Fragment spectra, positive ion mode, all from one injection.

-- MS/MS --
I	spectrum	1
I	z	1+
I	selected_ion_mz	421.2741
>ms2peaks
81.0701:3499 [C6H9+]
93.0700:4849 [C7H9+]
95.0492:7417 [C6H7O+]
105.0700:10000 [C8H9+]
107.0856:4656 [C8H11+]
109.1013:5815 [C8H13+]
119.0856:9893 [C9H11+]
123.0805:3591 [C8H11O+]
131.0857:3416 [C10H11+]
133.1013:4753 [C10H13+]
143.0856:3696 [C11H11+]
145.1013:9160 [C11H13+]
147.1169:5923 [C11H15+]
157.1013:6992 [C12H13+]
159.1170:3308 [C12H15+]
169.1012:3157 [C13H13+]
171.1170:3843 [C13H15+]
173.1326:3047 [C13H17+]
183.1170:3582 [C14H15+]
195.1170:3445 [C15H15+]
197.1325:3584 [C15H17+]
209.1326:4854 [C16H17+]
Result: Ion formula probably C28H37O3+. Estimated probability 0.63. Observed at 7.1 min.

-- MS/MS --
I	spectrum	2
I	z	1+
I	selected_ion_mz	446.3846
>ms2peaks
85.1014:773 [C6H13+]
86.0600:422 [C4H8NO+]
88.0759:1860 [C4H10NO+]
102.0552:343
104.0705:435 [C4H10NO2+]
116.0710:476 [C5H10NO2+]
119.0855:377
130.0866:613 [C6H12NO2+]
158.0820:468 [C7H12NO3+]
176.0920:628 [C7H14NO4+]
242.2113:415 [C14H28NO2+]
270.2441:536 [C16H32NO2+ (loss of C9H20O3)]
288.2173:10000 [C15H30NO4+ (loss of C10H22O)]
288.2474:372
316.2485:9800 [C17H34NO4+ (loss of C8H18O)]
418.3912:2266
428.3748:3298 [C25H50NO4+ (loss of H2O)]
446.3811:589 [C25H52NO5+ (precursor)]
Result: Ion formula probably C25H52NO5+. Estimated probability 0.87. Observed at 7.2 min.

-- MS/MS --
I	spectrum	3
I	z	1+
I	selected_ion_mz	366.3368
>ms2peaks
79.0545:1027 [C6H7+]
81.0702:7842 [C6H9+]
83.0856:1630 [C6H11+]
95.0856:9150 [C7H11+]
97.1012:1580 [C7H13+]
107.0858:825 [C8H11+]
109.1012:5029 [C8H13+]
121.1009:844 [C9H13+]
123.1169:2289 [C9H15+]
133.1011:795 [C10H13+]
135.1170:678 [C10H15+]
137.1326:1152 [C10H17+]
141.0298:620
141.1273:1759 [C9H17O+]
151.1484:1242 [C11H19+]
165.1638:851 [C12H21+]
251.2019:654
321.3130:558
331.3000:1321 [C23H39O+ (loss of H2O + NH3)]
349.2679:543
349.3101:10000 [C23H41O2+ (loss of NH3)]
366.3360:2505 [C23H44NO2+ (precursor)]
Result: Composition C23H44NO2+; not identified further. Estimated probability 1.00. Observed at 7.3 min.

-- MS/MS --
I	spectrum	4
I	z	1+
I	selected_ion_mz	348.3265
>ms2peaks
79.0548:345
81.0701:2137 [C6H9+]
83.0858:347
86.0967:735 [C5H12N+]
88.1122:10000 [C5H14N+]
93.0699:306
95.0855:1855 [C7H11+]
107.0853:511 [C8H11+]
109.1013:1113 [C8H13+]
121.1011:566 [C9H13+]
123.1169:575 [C9H15+]
131.0855:334
135.1174:331
156.1383:443 [C9H18NO+ (loss of C14H24)]
170.1547:646 [C10H20NO+ (loss of C13H22)]
184.1705:530 [C11H22NO+ (loss of C12H20)]
204.1994:312
212.2001:391
226.2165:729 [C14H28NO+ (loss of C9H14)]
240.2324:458 [C15H30NO+ (loss of C8H12)]
348.3258:1290 [C23H42NO+ (precursor)]
Result: Composition C23H42NO+; not identified further. Likely class: Fatty Acyls. Estimated probability 1.00. Observed at 7.4 min.

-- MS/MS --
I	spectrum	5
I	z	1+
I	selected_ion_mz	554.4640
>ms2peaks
83.0858:508 [C6H11+]
85.1014:1539 [C6H13+]
89.0599:10000
97.1014:679 [C7H13+]
133.0861:5034
160.0397:687
165.0549:2493 [C9H9O3+]
177.1120:1649
221.1391:308
299.2967:473
327.2019:736 [C14H31O8+]
537.4374:1230 [C29H61O8+ (loss of NH3)]
Result: C29H64NO8+; most likely C29H60O8 as [M+NH4]+. No structure assigned. Likely class: Organooxygen compounds. Estimated probability 0.96. Observed at 7.4 min.
Structure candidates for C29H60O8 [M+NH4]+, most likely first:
  CCCCCCCCCCCCCCCOCCOCCOCCOCCOCCOCCOCCO 0.48
  not listed 0.52

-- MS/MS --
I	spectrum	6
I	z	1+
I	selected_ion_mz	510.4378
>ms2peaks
85.1016:1843 [C6H13+]
89.0599:10000
92.0938:348
97.1011:447 [C7H13+]
107.0705:358
111.1167:544 [C8H15+]
117.0911:469 [C6H13O2+]
133.0861:5518
177.1123:1648
262.8769:338
264.7602:336
283.1747:2113 [C12H27O7+]
493.4128:1989
Result: C27H60NO7+; most likely C27H56O7 as [M+NH4]+. No structure assigned. Likely class: Organooxygen compounds. Estimated probability 0.97. Observed at 7.4 min.
Structure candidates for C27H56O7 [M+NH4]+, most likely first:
  CCCCCCCCCCCCCCCOCCOCCOCCOCCOCCOCCO 0.50
  not listed 0.50

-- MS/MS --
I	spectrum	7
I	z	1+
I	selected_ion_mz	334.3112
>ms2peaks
81.0702:8237 [C6H9+]
83.0857:1694 [C6H11+]
93.0699:2249 [C7H9+]
95.0856:10000 [C7H11+]
97.1011:1070 [C7H13+]
100.0757:8335 [C5H10NO+]
107.0859:1377 [C8H11+]
109.1014:5605 [C8H13+]
119.0856:1014 [C9H11+]
121.1013:2451 [C9H13+]
123.1168:3010 [C9H15+]
133.1009:1097 [C10H13+]
135.1169:1882 [C10H15+ (loss of C12H25NO)]
137.1325:1881 [C10H17+ (loss of C12H23NO)]
142.1229:2031 [C8H16NO+ (loss of C14H24)]
149.1324:1256 [C11H17+ (loss of C11H23NO)]
156.1385:2030 [C9H18NO+ (loss of C13H22)]
170.1542:1888 [C10H20NO+ (loss of C12H20)]
198.1860:1633 [C12H24NO+ (loss of C10H16)]
212.2009:998 [C13H26NO+ (loss of C9H14)]
317.2845:5776 [C22H37O+ (loss of NH3)]
334.3115:8120 [C22H40NO+ (precursor)]
Result: Composition C22H40NO+; not identified further. Estimated probability 1.00. Observed at 7.5 min.

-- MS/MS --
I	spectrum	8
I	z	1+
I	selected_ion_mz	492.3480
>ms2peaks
119.0494:485 [C8H7O+]
163.1119:1951 [C11H15O+]
175.1119:4331 [C12H15O+]
213.0912:2327 [C14H13O2+]
269.1539:8516 [C18H21O2+]
325.2165:10000 [C22H29O2+ (loss of C10H17NO)]
Result: Composition C32H46NO3+; not identified further. Estimated probability 0.97. Observed at 7.6 min.

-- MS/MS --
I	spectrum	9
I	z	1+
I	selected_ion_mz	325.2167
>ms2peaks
147.1170:531 [C11H15+ (loss of C11H14O2)]
163.1120:409 [C11H15O+ (loss of C11H14O)]
175.1120:10000 [C12H15O+ (loss of C10H14O)]
193.1225:420 [C12H17O2+ (loss of C10H12)]
269.1540:4067 [C18H21O2+ (loss of C4H8)]
284.2948:878
325.2167:1443 [C22H29O2+ (precursor)]
Result: Composition C22H29O2+; not identified further. Estimated probability 0.99. Observed at 7.6 min.

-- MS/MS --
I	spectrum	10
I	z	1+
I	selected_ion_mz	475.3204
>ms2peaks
81.0701:2703 [C6H9+]
93.0699:3276 [C7H9+]
95.0493:5420 [C6H7O+]
95.0857:1698 [C7H11+]
105.0700:3406 [C8H9+]
107.0860:1626 [C8H11+]
109.1014:10000 [C8H13+]
117.0700:969 [C9H9+]
119.0858:3479 [C9H11+]
121.1013:1528 [C9H13+]
131.0860:1663 [C10H11+]
133.1013:3433 [C10H13+]
143.0855:1659 [C11H11+]
145.1013:5156 [C11H13+]
147.1171:2085 [C11H15+]
157.1014:3457 [C12H13+]
159.1170:2411 [C12H15+]
169.1014:1702 [C13H13+]
171.1170:1296 [C13H15+]
183.1171:1310 [C14H15+]
185.1326:1014 [C14H17+]
187.1118:997 [C13H15O+]
Result: Formula only (level 4): ion C32H43O3+; adduct uncertain. Observed at 7.7 min.

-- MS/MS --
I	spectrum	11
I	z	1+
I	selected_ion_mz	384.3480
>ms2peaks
81.0700:3257 [C6H9+]
83.0858:2460 [C6H11+]
93.0697:868 [C7H9+]
95.0856:3691 [C7H11+]
97.0648:1295 [C6H9O+]
97.1011:2925 [C7H13+]
100.0758:1085 [C5H10NO+]
107.0859:956 [C8H11+]
109.1014:3093 [C8H13+]
111.1170:1273 [C8H15+]
121.1012:2739 [C9H13+]
123.1170:1113 [C9H15+]
135.1167:2839 [C10H15+]
149.1325:1460 [C11H17+]
163.1483:1094 [C12H19+]
303.3048:1797 [C22H39+ (loss of CH7NO3)]
321.3160:4084 [C22H41O+ (loss of CH5NO2)]
331.3000:1836 [C23H39O+ (loss of 2 H2O + NH3)]
334.2834:1943
338.3416:10000 [C22H44NO+ (loss of CH2O2)]
349.3110:7598 [C23H41O2+ (loss of H2O + NH3)]
367.3223:1245 [C23H43O3+ (loss of NH3)]
Result: C23H46NO3+; most likely C23H45NO3 as [M+H]+. No structure assigned. Estimated probability 0.89. Observed at 7.8 min.
Structure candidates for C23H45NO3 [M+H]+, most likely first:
  23-amino-23-oxotricosanoic acid, NC(=O)CCCCCCCCCCCCCCCCCCCCCC(=O)O 0.44
  not listed 0.56

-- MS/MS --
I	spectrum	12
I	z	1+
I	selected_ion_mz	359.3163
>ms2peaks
75.0445:715 [C3H7O2+]
81.0702:4854 [C6H9+]
83.0857:3406 [C6H11+]
85.1014:6260 [C6H13+]
95.0856:7969 [C7H11+]
97.1013:3796 [C7H13+]
99.1171:613 [C7H15+]
109.1013:5010 [C8H13+]
111.1171:1528 [C8H15+]
123.1168:1809 [C9H15+]
137.1324:1573 [C10H17+]
151.1476:355 [C11H19+]
249.2583:610 [C18H33+ (loss of C3H10O4)]
267.2681:1554 [C18H35O+ (loss of C3H8O3)]
285.2788:782 [C18H37O2+ (loss of C3H6O2)]
341.3054:10000 [C21H41O3+ (loss of H2O)]
Result: Tentative: MG 18:0 (C21H42O4, [M+H]+). Branching and the place of the chain on the backbone are not determined. Observed at 7.9 min.

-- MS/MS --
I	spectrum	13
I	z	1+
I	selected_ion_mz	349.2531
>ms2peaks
81.0701:4041 [C6H9+]
93.0701:4385 [C7H9+]
95.0493:2629 [C6H7O+]
95.0857:10000 [C7H11+]
105.0701:4951 [C8H9+]
107.0856:4109 [C8H11+]
109.1014:4683 [C8H13+]
119.0857:5854 [C9H11+]
121.1013:9507 [C9H13+]
123.1170:6709 [C9H15+]
131.0858:3408 [C10H11+]
133.1011:3945 [C10H13+]
143.0855:3567 [C11H11+]
145.1013:5273 [C11H13+]
147.0803:2854 [C10H11O+]
147.1169:3904 [C11H15+]
157.1014:6187 [C12H13+ (loss of C13H20O)]
159.1171:2498 [C12H15+ (loss of C13H18O)]
169.1020:2372 [C13H13+ (loss of C12H20O)]
171.1169:2651 [C13H15+ (loss of C12H18O)]
197.1323:2422 [C15H17+ (loss of C10H16O)]
209.1331:3262 [C16H17+ (loss of C9H16O)]
Result: Composition C25H33O+; not identified further. Estimated probability 0.91. Observed at 8.0 min.
Structure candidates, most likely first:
  CC(C=O)=CC=CC=C(C)C=CC=C(C)C=CC1C(C)=CC(O)CC1(C)C as [M+H-H2O]+ 0.09
  CC(C=O)=CC=CC=C(C)C=CC=C(C)C=CC1C(C)=CC=CC1(C)C as [M+H]+ (in silico) 0.04
  CC(C)=CC=CC(C)=CC=CC(C)=CC=CC=C(C)C=CC=C(C)C=O as [M+H]+ (in silico) 0.03
  not listed 0.84

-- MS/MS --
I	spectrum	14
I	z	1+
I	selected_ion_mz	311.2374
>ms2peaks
81.0701:3792 [C6H9+]
83.0856:2371 [C6H11+]
93.0700:10000 [C7H9+]
95.0492:7285 [C6H7O+]
95.0857:9019 [C7H11+]
97.0648:4368 [C6H9O+]
105.0700:5913 [C8H9+]
107.0858:5967 [C8H11+]
109.1013:6138 [C8H13+]
119.0856:8999 [C9H11+ (loss of C13H20O)]
121.0646:2942 [C8H9O+ (loss of C14H22)]
121.1014:7417 [C9H13+ (loss of C13H18O)]
123.0805:2881 [C8H11O+ (loss of C14H20)]
123.1167:2581 [C9H15+ (loss of C13H16O)]
131.0860:2595 [C10H11+ (loss of C12H20O)]
133.1015:4619 [C10H13+ (loss of C12H18O)]
135.1167:3367 [C10H15+ (loss of C12H16O)]
145.1012:4563 [C11H13+ (loss of C11H18O)]
147.1169:3701 [C11H15+ (loss of C11H16O)]
157.1016:3147 [C12H13+ (loss of C10H18O)]
159.1170:6782 [C12H15+ (loss of C10H16O)]
177.1637:2668 [C13H21+ (loss of C9H10O)]
Result: Composition C22H31O+; not identified further. Estimated probability 0.99. Observed at 8.0 min.

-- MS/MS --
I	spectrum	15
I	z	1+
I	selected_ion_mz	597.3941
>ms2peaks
105.0701:1107 [C8H9+]
107.0856:3411 [C8H11+]
109.1014:2756 [C8H13+]
119.0856:4866 [C9H11+]
121.1013:976 [C9H13+]
131.0856:1175 [C10H11+]
133.0653:1114 [C9H9O+]
133.1014:1819 [C10H13+]
135.0805:1492 [C9H11O+]
135.1169:955 [C10H15+]
137.0962:983 [C9H13O+]
145.1012:2305 [C11H13+]
147.1170:10000 [C11H15+]
157.1021:1609 [C12H13+]
159.1167:1516 [C12H15+]
161.1323:1158 [C12H17+]
171.1168:1564 [C13H15+]
173.1326:2949 [C13H17+]
185.1334:1031 [C14H17+]
195.1172:931 [C15H15+]
197.1324:927 [C15H17+]
201.1273:1636 [C14H17O+]
Result: Composition C40H53O4+; not identified further. Likely class: Prenol lipids. Estimated probability 1.00. Observed at 8.1 min.

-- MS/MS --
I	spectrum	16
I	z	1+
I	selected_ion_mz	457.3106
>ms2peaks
81.0701:1144 [C6H9+]
93.0700:1949 [C7H9+]
95.0493:1836 [C6H7O+]
95.0856:1326 [C7H11+]
105.0700:2411 [C8H9+]
119.0856:3093 [C9H11+]
121.1012:1304 [C9H13+]
131.0856:1301 [C10H11+]
133.0649:10000 [C9H9O+]
133.1012:2069 [C10H13+]
137.0962:1088 [C9H13O+]
143.0856:1464 [C11H11+]
145.1013:2710 [C11H13+]
147.0806:1174 [C10H11O+]
147.1169:1515 [C11H15+]
157.1013:2961 [C12H13+]
159.1171:1499 [C12H15+]
161.0962:1720 [C11H13O+]
169.1013:1121 [C13H13+]
171.1170:1288 [C13H15+]
203.1433:3511 [C14H19O+]
209.1325:1179 [C16H17+]
Result: Composition C32H41O2+; not identified further. Likely class: Prenol lipids. Estimated probability 0.94. Observed at 8.2 min.

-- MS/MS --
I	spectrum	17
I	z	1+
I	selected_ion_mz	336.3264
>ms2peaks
81.0701:7852 [C6H9+]
83.0857:5122 [C6H11+]
90.9767:2385
95.0856:8906 [C7H11+]
97.1013:4478 [C7H13+]
100.0759:4871 [C5H10NO+]
107.0855:2059 [C8H11+]
109.1013:5688 [C8H13+]
111.1167:1578 [C8H15+]
121.1013:2781 [C9H13+]
123.1169:3191 [C9H15+]
128.1069:1196 [C7H14NO+]
133.1014:1951 [C10H13+]
135.1170:2385 [C10H15+]
137.1325:1960 [C10H17+ (loss of C12H25NO)]
142.1228:1233 [C8H16NO+ (loss of C14H26)]
147.1171:1855 [C11H15+ (loss of C11H27NO)]
149.1325:1329 [C11H17+ (loss of C11H25NO)]
158.9640:1332
301.2882:2549 [C22H37+ (loss of H2O + NH3)]
319.2998:6479 [C22H39O+ (loss of NH3)]
336.3263:10000 [C22H42NO+ (precursor)]
Result: C22H42NO+; most likely C22H41NO as [M+H]+. No structure assigned. Estimated probability 0.95. Observed at 8.2 min.

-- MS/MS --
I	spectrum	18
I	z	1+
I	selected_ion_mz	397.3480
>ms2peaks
81.0701:8602 [C6H9+]
93.0701:3426 [C7H9+]
95.0856:10000 [C7H11+]
107.0859:7439 [C8H11+]
109.1014:5768 [C8H13+]
119.0860:6025 [C9H11+]
121.1013:6926 [C9H13+]
123.1169:3351 [C9H15+]
133.1008:3535 [C10H13+]
135.1166:3978 [C10H15+]
137.1326:2377 [C10H17+]
147.1169:3743 [C11H15+]
149.1327:3898 [C11H17+]
161.1334:2383 [C12H17+]
173.1320:2419 [C13H17+]
175.1478:2701 [C13H19+]
187.1483:4360 [C14H19+]
201.1645:2425 [C15H21+ (loss of C13H24O)]
215.1803:2517 [C16H23+ (loss of C12H22O)]
229.1949:2102 [C17H25+ (loss of C11H20O)]
271.2431:2120 [C20H31+ (loss of C8H14O)]
379.3354:2380 [C28H43+ (loss of H2O)]
Result: Composition C28H45O+; not identified further. Likely class: Steroids and steroid derivatives. Estimated probability 1.00. Observed at 8.2 min.
Structure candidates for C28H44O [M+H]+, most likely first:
  ergosta-5,7,24(28)-trien-3beta-ol, C=C(CCC(C)C1CCC2C3=CC=C4CC(O)CCC4(C)C3CCC21C)C(C)C 0.08
  Vitamin D2, C=C1CCC(O)CC1=CC=C1CCCC2(C)C1CCC2C(C)C=CC(C)C(C)C 0.05
  not listed 0.87

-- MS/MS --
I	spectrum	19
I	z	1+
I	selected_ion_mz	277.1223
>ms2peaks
91.0547:1204 [C7H7+ (loss of C12H10O2)]
95.0490:760 [C6H7O+ (loss of C13H10O)]
105.0702:757 [C8H9+ (loss of C11H8O2)]
107.0495:9053 [C7H7O+ (loss of C12H10O)]
129.0700:888 [C10H9+ (loss of C9H8O2)]
131.0494:10000 [C9H7O+ (loss of C10H10O)]
131.0855:1573 [C10H11+ (loss of C9H6O2)]
133.0654:867 [C9H9O+ (loss of C10H8O)]
140.9741:682
141.0705:1420 [C11H9+ (loss of C8H8O2)]
144.0571:1384 [C10H8O+•]
145.0645:1103 [C10H9O+ (loss of C9H8O)]
153.0703:1732 [C12H9+ (loss of C7H8O2)]
155.0860:1920 [C12H11+ (loss of C7H6O2)]
157.0655:2157 [C11H9O+ (loss of C8H8O)]
159.0814:1210 [C11H11O+ (loss of C8H6O)]
165.0701:6875 [C13H9+ (loss of C6H8O2)]
169.0655:1749 [C12H9O+ (loss of C7H8O)]
174.9852:621
183.0807:4839 [C13H11O+ (loss of C6H6O)]
213.1317:648
277.1240:2876 [C19H17O2+ (precursor)]
Result: Composition C19H17O2+; not identified further. Estimated probability 0.99. Observed at 8.4 min.

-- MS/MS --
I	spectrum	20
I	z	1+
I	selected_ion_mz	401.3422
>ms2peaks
81.0702:931 [C6H9+]
83.0858:290 [C6H11+]
93.0701:246 [C7H9+]
95.0857:1086 [C7H11+]
97.1013:212
107.0856:282 [C8H11+]
109.1014:544 [C8H13+]
121.1014:258 [C9H13+]
123.1169:253 [C9H15+]
133.1013:228 [C10H13+]
135.1169:284 [C10H15+]
145.1015:255 [C11H13+]
147.1170:280 [C11H15+]
157.1016:337 [C12H13+]
159.1170:401 [C12H15+]
163.1484:195
173.1328:234 [C13H17+]
175.1121:635 [C12H15O+]
211.1490:186 [C16H19+ (loss of C11H26O2)]
365.3212:626 [C27H41+ (loss of 2 H2O)]
383.3314:1066 [C27H43O+ (loss of H2O)]
401.3421:10000 [C27H45O2+ (precursor)]
Result: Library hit: 7-Oxocholesterol; C27H44O2; [M+H]+; CC(C)CCCC(C)C1CCC2C3C(=O)C=C4CC(O)CCC4(C)C3CCC12C. Could also be Calcidiol (C=C1CCC(O)CC1=CC=C1CCCC2(C)C1CCC2C(C)CCCC(C)(C)O). Class: Steroids and steroid derivatives. Observed at 8.5 min.

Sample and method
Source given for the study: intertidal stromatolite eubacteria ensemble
Instrument: Q Exactive
Preparation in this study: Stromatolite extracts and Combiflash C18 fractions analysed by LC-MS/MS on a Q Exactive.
Run details: setting: intertidal pool
Data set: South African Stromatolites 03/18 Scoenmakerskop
